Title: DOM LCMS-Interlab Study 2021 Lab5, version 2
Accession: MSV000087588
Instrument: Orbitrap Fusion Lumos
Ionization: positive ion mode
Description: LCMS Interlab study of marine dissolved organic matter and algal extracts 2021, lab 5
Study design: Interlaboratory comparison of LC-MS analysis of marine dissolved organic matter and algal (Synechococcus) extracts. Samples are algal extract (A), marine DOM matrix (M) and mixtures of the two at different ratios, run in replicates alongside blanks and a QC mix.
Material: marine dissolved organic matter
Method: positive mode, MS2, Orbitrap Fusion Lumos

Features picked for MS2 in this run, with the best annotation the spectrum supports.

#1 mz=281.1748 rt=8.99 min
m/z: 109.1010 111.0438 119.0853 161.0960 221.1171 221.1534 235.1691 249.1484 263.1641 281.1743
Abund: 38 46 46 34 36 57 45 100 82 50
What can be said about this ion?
Composition C16H25O4+; not identified further.
Peak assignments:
m/z 281.1743 precursor
m/z 263.1641 C16H23O3+
m/z 249.1484 C15H21O3+
m/z 235.1691 C15H23O2+
m/z 221.1534 C14H21O2+
m/z 221.1171 C13H17O3+
m/z 161.0960 C11H13O+
m/z 119.0853 C9H11+
m/z 111.0438 C6H7O2+
m/z 109.1010 C8H13+

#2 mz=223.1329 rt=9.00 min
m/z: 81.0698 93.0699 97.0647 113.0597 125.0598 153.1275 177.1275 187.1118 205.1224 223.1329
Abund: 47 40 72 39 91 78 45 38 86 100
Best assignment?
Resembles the [M+H-H2O]+ spectrum of 2-(6-hydroxy-6-methyloctyl)-2H-furan-5-one (CCC(C)(O)CCCCCC1C=CC(=O)O1, m/z 209.1536); the precursor differs by +O -H2. Ion formula C13H19O3+. Treat the relationship as a lead only.
Peak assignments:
m/z 223.1329 precursor
m/z 205.1224 C13H17O2+
m/z 187.1118 C13H15O+
m/z 177.1275 C12H17O+
m/z 125.0598 C7H9O2+
m/z 113.0597 C6H9O2+
m/z 97.0647 C6H9O+
m/z 93.0699 C7H9+
m/z 81.0698 C6H9+

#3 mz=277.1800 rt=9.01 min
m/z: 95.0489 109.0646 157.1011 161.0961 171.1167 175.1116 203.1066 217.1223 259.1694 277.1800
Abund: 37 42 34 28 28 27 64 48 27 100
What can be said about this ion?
Composition C17H25O3+; not identified further.
Peak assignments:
m/z 277.1800 precursor
m/z 259.1694 C17H23O2+
m/z 217.1223 C14H17O2+
m/z 203.1066 C13H15O2+
m/z 175.1116 C12H15O+
m/z 171.1167 C13H15+
m/z 161.0961 C11H13O+
m/z 157.1011 C12H13+
m/z 109.0646 C7H9O+
m/z 95.0489 C6H7O+

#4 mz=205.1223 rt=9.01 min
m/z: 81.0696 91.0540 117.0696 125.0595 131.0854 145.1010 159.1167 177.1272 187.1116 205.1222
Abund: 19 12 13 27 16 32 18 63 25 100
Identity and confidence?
Composition C13H17O2+; not identified further.
Peak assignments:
m/z 205.1222 precursor
m/z 187.1116 C13H15O+
m/z 177.1272 C12H17O+
m/z 159.1167 C12H15+
m/z 145.1010 C11H13+
m/z 131.0854 C10H11+
m/z 125.0595 C7H9O2+
m/z 117.0696 C9H9+
m/z 91.0540 C7H7+
m/z 81.0696 C6H9+

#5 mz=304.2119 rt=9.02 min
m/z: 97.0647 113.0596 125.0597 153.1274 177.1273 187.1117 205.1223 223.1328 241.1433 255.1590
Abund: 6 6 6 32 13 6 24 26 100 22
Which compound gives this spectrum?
Likely formula C15H26O5 ([M+NH4]+, ion C15H30NO5+).
Peak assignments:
m/z 255.1590 C14H23O4+
m/z 241.1433 C13H21O4+
m/z 223.1328 C13H19O3+
m/z 205.1223 C13H17O2+
m/z 187.1117 C13H15O+
m/z 177.1273 C12H17O+
m/z 153.1274 C10H17O+
m/z 125.0597 C7H9O2+
m/z 113.0596 C6H9O2+
m/z 97.0647 C6H9O+
